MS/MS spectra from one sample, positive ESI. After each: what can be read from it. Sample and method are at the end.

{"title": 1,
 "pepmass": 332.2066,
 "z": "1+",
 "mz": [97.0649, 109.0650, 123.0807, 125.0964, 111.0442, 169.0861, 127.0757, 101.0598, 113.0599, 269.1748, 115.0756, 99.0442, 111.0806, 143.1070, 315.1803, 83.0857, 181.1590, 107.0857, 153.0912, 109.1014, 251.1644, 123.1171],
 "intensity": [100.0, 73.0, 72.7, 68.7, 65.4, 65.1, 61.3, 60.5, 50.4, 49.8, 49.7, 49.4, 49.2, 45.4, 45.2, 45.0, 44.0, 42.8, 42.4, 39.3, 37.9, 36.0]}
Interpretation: Peaks explained: 125.0964 C8H13O+, 109.0650 C7H9O+, 97.0649 C6H9O+. C16H30NO6+; most likely C16H26O6 as [M+NH4]+. No structure assigned. (p = 0.95). Observed at 3.3 min.

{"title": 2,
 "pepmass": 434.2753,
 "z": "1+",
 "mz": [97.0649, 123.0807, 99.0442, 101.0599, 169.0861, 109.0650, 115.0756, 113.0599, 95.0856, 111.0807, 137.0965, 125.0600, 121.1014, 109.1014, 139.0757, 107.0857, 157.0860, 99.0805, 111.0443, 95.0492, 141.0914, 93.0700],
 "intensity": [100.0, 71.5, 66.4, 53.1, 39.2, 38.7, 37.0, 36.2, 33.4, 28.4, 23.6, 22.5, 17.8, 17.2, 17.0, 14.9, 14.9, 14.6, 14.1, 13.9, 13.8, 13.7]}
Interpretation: Peaks explained: 101.0599 C5H9O2+, 99.0442 C5H7O2+, 97.0649 C6H9O+. Ion formula probably C21H40NO8+. (p = 0.89). Observed at 3.4 min.

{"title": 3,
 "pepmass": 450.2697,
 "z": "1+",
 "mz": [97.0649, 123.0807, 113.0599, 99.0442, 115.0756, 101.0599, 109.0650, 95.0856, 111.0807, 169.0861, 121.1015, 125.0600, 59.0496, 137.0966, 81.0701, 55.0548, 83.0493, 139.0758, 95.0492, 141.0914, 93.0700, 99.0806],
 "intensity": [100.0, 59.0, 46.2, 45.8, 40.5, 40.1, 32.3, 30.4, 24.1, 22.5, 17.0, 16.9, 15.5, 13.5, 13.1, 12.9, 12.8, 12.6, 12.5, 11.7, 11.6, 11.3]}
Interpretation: C21H40NO9+; most likely C21H36O9 as [M+NH4]+. No structure assigned. (p = 0.97). Observed at 3.3 min.

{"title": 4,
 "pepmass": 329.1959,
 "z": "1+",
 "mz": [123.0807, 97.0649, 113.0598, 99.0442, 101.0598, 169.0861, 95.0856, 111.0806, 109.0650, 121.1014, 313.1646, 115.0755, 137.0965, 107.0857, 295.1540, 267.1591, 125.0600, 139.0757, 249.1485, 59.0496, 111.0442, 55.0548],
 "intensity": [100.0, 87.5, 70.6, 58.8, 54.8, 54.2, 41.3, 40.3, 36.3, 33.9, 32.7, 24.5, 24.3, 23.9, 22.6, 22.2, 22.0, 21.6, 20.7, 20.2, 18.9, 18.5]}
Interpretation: Ion formula probably C17H29O6+. Another ion of the same compound would help confirm this. (p = 0.81). Observed at 3.4 min.

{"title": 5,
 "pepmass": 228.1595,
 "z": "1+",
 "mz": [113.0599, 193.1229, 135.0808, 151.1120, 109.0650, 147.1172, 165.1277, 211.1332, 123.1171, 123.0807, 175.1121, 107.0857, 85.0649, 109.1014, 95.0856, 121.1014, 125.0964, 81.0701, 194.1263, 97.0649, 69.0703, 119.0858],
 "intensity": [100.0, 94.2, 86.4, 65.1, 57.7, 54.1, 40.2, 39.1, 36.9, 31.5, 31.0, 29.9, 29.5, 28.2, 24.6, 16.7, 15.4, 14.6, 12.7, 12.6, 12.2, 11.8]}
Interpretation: Composition C12H22NO3+; not identified further. (p = 1.00). Observed at 3.5 min.

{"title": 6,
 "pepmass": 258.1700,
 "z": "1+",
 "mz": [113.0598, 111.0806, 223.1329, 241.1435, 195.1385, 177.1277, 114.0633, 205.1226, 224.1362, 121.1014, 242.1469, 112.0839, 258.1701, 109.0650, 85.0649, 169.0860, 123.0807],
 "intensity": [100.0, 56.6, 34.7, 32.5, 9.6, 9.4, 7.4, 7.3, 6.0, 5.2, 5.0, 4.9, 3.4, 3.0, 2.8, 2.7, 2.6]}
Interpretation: Composition C13H24NO4+; not identified further. (p = 1.00). Observed at 3.4 min.

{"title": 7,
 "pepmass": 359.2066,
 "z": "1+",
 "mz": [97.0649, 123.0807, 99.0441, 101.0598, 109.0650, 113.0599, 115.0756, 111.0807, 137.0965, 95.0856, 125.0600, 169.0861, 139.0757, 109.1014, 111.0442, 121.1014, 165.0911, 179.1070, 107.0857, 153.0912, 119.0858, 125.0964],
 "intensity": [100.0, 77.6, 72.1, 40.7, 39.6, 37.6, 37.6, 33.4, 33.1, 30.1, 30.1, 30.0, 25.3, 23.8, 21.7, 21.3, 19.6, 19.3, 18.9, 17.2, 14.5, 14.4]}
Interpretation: Composition C18H31O7+; not identified further. (p = 0.90). Observed at 3.3 min.

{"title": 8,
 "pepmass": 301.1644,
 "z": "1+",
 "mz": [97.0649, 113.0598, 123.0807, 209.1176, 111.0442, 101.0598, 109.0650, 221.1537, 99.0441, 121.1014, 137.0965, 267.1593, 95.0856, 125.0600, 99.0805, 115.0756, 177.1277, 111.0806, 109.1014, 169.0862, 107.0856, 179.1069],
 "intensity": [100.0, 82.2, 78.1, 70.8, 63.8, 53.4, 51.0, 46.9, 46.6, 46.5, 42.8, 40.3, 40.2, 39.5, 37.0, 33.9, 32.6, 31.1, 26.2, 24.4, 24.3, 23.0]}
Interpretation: Composition C15H25O6+; not identified further. (p = 0.92). Observed at 3.3 min.

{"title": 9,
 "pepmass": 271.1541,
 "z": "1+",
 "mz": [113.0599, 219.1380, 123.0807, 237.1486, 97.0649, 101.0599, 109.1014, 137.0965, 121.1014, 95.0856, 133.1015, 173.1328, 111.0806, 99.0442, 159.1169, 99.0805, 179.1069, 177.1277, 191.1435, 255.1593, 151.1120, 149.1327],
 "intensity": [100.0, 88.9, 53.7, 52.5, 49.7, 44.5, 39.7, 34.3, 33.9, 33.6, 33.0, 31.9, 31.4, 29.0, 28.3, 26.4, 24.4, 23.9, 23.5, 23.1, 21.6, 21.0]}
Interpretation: Main product ions: 113.0599 C6H9O2+, 101.0599 C5H9O2+, 97.0649 C6H9O+. Composition C14H23O5+; not identified further. (p = 0.99). Observed at 3.4 min.

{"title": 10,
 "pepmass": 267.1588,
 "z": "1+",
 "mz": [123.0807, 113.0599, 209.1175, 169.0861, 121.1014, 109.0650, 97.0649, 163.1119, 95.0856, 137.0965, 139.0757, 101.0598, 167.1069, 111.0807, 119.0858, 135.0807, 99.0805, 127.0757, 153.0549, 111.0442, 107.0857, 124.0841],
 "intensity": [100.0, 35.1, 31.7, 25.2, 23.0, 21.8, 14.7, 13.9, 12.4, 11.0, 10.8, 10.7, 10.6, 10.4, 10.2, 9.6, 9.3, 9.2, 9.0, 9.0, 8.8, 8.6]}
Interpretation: Composition C15H23O4+; not identified further. (p = 0.99). Observed at 3.3 min.

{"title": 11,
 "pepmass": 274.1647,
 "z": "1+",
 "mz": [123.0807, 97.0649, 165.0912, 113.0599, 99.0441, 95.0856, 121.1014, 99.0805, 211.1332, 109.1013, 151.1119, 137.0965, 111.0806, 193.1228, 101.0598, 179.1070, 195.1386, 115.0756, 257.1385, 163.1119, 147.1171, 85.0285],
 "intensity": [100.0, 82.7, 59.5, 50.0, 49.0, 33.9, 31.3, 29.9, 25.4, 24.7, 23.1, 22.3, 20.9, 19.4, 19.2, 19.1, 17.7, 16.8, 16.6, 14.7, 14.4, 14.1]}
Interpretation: Main product ions: 165.0912 C10H13O2+, 97.0649 C6H9O+. Composition C13H24NO5+; not identified further. (p = 0.99). Observed at 3.4 min.

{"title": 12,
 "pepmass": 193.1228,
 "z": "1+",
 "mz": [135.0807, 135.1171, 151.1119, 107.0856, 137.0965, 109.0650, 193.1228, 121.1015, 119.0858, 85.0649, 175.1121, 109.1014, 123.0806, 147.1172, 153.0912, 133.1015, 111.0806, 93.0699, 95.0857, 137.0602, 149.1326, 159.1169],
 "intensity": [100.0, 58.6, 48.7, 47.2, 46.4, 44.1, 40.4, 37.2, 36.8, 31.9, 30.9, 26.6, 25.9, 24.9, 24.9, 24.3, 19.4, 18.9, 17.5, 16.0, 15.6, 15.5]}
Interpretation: Composition C12H17O2+; not identified further. (p = 1.00). Observed at 3.5 min.

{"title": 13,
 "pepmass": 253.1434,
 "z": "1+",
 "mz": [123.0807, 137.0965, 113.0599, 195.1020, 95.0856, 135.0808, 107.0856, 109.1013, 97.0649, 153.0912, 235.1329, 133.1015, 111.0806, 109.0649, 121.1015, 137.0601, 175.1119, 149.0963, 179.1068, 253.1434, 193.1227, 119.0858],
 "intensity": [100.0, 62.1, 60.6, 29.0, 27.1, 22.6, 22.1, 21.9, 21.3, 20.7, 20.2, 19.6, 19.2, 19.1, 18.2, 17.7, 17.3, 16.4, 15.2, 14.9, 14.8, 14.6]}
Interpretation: Fragment formulas: 195.1020 C11H15O3+, 113.0599 C6H9O2+. Composition C14H21O4+; not identified further. (p = 0.99). Observed at 3.3 min.

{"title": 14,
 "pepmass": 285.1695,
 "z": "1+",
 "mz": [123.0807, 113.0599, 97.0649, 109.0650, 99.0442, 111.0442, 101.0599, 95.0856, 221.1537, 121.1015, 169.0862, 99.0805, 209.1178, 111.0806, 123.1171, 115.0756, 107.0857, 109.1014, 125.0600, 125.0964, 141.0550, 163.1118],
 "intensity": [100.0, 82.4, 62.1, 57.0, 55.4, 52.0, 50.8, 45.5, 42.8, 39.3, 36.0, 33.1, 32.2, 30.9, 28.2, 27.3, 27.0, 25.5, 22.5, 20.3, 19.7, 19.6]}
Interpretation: Assigned ions: 113.0599 C6H9O2+, 97.0649 C6H9O+. Composition C15H25O5+; not identified further. (p = 1.00). Observed at 3.4 min.

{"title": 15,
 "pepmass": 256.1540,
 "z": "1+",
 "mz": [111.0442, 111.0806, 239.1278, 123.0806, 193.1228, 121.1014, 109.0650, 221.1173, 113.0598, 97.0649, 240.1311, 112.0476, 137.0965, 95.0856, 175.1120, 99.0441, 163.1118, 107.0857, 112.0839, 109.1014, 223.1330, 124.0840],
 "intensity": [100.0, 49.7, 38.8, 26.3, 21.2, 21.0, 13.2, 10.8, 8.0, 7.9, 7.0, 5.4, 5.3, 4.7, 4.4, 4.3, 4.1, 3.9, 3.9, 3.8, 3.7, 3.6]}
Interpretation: Main product ions: 111.0806 C7H11O+, 111.0442 C6H7O2+. C13H22NO4+; most likely C13H18O4 as [M+NH4]+. No structure assigned. (p = 0.95). Observed at 3.3 min.

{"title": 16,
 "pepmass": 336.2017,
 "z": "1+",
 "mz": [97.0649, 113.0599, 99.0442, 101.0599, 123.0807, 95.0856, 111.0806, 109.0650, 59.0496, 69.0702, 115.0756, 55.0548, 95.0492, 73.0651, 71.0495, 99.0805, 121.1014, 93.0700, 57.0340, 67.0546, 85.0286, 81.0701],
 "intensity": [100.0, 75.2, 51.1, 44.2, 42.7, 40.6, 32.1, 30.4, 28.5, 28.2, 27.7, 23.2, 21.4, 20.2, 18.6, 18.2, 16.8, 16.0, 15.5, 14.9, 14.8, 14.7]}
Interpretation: C15H30NO7+; most likely C15H26O7 as [M+NH4]+. No structure assigned. (p = 0.80). Observed at 3.3 min.

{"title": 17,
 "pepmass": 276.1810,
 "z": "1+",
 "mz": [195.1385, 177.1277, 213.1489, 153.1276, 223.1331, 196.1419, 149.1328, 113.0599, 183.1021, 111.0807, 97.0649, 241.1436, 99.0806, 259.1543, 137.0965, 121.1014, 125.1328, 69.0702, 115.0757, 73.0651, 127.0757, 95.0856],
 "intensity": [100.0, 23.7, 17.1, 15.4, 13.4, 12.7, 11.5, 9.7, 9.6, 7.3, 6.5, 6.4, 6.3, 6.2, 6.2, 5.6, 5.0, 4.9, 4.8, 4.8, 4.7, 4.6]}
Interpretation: Composition C13H26NO5+; not identified further. (p = 1.00). Observed at 3.2 min.

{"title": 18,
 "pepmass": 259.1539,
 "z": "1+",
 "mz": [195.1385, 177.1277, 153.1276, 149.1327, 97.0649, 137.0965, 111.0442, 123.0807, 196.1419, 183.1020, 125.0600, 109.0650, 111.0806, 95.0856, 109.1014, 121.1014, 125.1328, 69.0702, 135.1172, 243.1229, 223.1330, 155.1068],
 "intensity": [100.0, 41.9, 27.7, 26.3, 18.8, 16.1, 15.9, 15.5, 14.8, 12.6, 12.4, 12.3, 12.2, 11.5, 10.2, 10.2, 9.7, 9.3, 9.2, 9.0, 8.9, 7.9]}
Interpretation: C13H23O5+; most likely C13H22O5 as [M+H]+. No structure assigned. (p = 0.94). Observed at 3.3 min.

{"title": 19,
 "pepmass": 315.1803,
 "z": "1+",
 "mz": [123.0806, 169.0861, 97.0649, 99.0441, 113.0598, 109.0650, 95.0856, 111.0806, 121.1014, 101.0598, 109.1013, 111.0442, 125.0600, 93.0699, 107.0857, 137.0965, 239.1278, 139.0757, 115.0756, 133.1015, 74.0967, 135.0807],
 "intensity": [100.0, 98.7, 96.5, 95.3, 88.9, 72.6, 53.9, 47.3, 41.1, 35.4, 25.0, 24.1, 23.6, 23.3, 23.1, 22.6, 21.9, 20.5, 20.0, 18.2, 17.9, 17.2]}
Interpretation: Ion formula probably C16H27O6+. (p = 0.65). Observed at 3.5 min.

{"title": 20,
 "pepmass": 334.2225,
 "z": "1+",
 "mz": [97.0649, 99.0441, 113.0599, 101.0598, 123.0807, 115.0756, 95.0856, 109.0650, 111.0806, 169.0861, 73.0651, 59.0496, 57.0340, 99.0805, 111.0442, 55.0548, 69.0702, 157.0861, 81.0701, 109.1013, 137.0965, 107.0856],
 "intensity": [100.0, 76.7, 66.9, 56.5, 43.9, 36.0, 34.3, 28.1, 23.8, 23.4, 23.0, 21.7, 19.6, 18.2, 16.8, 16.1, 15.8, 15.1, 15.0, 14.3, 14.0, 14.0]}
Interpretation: Composition C16H32NO6+; not identified further. (p = 0.98). Observed at 3.5 min.

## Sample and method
Organism: Mus musculus
Instrument: Q Exactive
Study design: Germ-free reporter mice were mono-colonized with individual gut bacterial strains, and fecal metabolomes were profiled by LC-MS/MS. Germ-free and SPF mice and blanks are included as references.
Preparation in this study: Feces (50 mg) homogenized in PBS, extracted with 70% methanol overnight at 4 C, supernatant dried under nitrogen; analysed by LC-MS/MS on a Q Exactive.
Material: feces
Treatment: mono-colonized with Prevotella copri
Title: Mono-Colonized GF Reporter Mice
Repository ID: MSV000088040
